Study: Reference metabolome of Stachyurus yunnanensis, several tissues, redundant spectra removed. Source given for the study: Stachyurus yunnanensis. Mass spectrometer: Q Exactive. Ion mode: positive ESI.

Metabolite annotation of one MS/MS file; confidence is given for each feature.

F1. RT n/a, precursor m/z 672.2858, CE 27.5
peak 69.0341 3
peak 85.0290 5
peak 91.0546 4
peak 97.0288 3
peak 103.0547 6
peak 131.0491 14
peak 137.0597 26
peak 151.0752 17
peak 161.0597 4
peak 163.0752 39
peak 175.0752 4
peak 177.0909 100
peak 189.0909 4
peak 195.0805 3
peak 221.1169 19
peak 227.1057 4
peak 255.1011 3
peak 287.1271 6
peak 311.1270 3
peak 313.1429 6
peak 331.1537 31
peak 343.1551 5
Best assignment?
Likely formula C31H42O15 ([M+NH4]+, ion C31H46NO15+). Likely class: 2-arylbenzofuran flavonoids.
Chance of each structure for C31H42O15 [M+NH4]+: COc1cc(C2Oc3c(OC)cc(CCCO)cc3C2COC2OC(COC3OCC(O)(CO)C3O)C(O)C(O)C2O)ccc1O, p=0.08 | COc1cc(C2Oc3c(OC)cc(CCCO)cc3C2COC2OC(COC3OCC(O)C(O)C3O)C(O)C(O)C2O)ccc1O (in silico), p=0.05 | something else, p=0.87

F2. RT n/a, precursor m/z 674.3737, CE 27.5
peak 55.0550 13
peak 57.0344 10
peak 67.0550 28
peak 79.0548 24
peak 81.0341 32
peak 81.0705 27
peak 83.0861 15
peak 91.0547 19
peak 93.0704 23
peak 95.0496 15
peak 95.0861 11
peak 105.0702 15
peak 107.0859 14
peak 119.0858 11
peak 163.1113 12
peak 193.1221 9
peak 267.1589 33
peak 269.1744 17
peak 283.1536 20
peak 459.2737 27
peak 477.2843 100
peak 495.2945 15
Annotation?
Likely formula C33H52O13 ([M+NH4]+, ion C33H56NO13+).

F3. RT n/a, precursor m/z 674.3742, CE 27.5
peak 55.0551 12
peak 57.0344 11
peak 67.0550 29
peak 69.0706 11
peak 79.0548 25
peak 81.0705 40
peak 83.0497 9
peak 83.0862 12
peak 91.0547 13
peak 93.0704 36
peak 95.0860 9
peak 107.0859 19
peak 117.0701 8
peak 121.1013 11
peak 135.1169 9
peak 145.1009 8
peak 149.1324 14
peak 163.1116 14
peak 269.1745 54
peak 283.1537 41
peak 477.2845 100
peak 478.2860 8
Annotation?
Likely formula C33H52O13 ([M+NH4]+, ion C33H56NO13+).

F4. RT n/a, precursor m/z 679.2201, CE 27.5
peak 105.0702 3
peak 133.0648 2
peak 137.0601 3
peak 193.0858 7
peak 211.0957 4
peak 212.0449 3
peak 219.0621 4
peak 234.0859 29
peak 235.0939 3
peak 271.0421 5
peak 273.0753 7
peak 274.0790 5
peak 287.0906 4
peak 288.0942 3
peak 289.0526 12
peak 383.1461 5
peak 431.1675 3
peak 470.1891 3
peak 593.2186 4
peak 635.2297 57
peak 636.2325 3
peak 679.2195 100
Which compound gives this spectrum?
Likely formula C30H40O16 ([M+Na]+, ion C30H40NaO16+).

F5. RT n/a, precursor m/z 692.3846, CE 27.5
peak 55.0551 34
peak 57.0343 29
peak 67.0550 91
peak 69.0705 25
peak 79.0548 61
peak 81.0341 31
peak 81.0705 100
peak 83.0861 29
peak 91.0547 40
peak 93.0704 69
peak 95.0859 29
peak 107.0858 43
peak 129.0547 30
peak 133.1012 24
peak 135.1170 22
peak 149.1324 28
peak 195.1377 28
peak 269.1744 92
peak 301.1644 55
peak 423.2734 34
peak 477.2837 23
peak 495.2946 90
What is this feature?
Likely formula C33H54O14 ([M+NH4]+, ion C33H58NO14+).

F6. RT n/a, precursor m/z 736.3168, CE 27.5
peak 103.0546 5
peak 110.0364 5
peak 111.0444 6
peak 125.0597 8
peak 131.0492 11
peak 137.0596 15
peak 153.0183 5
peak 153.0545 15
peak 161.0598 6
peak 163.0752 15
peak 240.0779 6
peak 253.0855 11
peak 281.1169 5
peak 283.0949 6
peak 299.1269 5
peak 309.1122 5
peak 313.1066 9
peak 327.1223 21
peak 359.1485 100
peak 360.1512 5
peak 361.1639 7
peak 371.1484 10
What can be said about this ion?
Likely formula C36H46O15 ([M+NH4]+, ion C36H50NO15+).

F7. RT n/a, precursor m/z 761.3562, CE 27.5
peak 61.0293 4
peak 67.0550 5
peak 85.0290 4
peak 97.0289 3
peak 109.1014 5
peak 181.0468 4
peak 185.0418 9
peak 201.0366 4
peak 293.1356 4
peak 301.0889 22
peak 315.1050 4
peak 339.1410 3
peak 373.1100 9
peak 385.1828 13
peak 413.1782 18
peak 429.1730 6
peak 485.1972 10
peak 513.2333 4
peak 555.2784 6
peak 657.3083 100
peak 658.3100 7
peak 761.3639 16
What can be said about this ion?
Unassigned.

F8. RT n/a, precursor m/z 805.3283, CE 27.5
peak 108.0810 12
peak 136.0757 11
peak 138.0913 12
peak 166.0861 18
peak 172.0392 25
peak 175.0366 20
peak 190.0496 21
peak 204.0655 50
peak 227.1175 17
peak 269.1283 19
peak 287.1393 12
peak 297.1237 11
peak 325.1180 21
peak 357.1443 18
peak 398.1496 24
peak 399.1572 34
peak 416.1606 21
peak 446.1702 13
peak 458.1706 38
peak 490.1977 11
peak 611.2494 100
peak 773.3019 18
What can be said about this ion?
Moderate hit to Ep-PxB-5, C=CC1=C(C)C(=Cc2[nH]c(C3c4[nH]c(Cc5[nH]c(C=O)c(C)c5CCOC5OC(CO)C(O)C(O)C5O)c(C)c4C(=O)C3C(=O)OC)c(CCC(=O)O)c2C)NC1=O; C41H48N4O13 as [M+H]+. The formula is firmer than the structure.

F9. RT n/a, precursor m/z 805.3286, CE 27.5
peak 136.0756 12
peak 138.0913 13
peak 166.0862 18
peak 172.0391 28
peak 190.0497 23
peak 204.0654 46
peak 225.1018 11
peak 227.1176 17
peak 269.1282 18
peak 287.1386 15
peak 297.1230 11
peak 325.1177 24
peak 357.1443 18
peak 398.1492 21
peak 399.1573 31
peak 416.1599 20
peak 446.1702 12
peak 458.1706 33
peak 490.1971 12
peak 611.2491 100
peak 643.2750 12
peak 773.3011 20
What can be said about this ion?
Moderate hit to Ep-PxB-5, c12c([nH]c(Cc3[nH]c(C=O)c(C)c3CCOC3OC(CO)C(O)C(O)C3O)c1C)C(c1[nH]c(C=C3NC(=O)C(C=C)=C3C)c(C)c1CCC(=O)O)C(C(=O)OC)C2=O; C41H48N4O13 as [M+H]+. The formula is firmer than the structure.

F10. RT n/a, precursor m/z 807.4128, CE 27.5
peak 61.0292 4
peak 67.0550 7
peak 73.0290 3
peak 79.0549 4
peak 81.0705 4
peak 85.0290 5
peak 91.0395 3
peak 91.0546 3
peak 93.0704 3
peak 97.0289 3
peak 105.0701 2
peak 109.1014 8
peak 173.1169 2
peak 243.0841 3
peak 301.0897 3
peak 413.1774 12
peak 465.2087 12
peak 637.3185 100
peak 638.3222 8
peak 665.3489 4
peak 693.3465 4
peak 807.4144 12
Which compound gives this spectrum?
No confident match or formula.

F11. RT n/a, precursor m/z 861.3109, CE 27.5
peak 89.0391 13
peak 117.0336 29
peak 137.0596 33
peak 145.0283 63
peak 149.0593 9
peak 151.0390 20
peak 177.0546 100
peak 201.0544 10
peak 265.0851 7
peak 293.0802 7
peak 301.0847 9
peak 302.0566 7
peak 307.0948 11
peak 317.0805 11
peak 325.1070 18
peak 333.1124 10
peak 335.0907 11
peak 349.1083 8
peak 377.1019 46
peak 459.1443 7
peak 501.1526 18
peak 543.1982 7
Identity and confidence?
Unknown.

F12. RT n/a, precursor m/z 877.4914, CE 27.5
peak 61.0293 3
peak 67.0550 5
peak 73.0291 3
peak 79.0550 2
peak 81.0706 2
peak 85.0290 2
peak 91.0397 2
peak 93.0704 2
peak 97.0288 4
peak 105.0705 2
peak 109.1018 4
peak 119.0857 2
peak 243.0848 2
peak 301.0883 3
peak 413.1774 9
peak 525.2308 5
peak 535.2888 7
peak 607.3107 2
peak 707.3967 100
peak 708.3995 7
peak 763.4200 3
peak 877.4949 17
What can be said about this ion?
No confident match or formula.

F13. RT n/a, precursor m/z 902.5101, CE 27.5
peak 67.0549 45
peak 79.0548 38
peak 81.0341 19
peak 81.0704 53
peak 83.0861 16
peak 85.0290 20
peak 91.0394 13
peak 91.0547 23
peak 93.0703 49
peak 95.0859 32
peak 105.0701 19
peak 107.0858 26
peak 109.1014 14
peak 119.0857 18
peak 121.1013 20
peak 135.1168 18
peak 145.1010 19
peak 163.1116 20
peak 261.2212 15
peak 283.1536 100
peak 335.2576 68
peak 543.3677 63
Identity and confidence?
Likely formula C45H72O17 ([M+NH4]+, ion C45H76NO17+).

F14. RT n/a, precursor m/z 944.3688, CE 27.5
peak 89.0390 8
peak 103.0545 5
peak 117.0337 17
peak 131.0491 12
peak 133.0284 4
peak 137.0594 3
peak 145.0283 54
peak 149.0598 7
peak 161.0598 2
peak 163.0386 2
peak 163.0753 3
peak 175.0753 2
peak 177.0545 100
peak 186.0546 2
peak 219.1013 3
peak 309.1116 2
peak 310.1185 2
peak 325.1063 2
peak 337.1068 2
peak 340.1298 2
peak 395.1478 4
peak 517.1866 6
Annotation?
Likely formula C50H54O17 ([M+NH4]+, ion C50H58NO17+).

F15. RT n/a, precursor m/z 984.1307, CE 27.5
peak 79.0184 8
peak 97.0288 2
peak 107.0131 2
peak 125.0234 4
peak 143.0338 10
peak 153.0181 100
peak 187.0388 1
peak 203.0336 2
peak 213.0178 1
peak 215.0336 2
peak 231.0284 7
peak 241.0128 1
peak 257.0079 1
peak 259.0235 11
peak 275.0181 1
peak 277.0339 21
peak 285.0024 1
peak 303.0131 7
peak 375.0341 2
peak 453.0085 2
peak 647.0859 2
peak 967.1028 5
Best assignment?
Likely formula C42H30O27 ([M+NH4]+, ion C42H34NO27+).

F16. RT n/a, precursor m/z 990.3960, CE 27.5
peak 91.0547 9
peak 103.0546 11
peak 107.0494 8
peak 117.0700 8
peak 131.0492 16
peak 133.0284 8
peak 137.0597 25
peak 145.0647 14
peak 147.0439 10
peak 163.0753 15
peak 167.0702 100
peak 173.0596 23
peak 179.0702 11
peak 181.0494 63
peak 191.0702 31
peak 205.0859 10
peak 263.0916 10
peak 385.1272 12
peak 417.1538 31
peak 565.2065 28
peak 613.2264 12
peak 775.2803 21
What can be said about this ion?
Likely formula C48H60O21 ([M+NH4]+, ion C48H64NO21+).
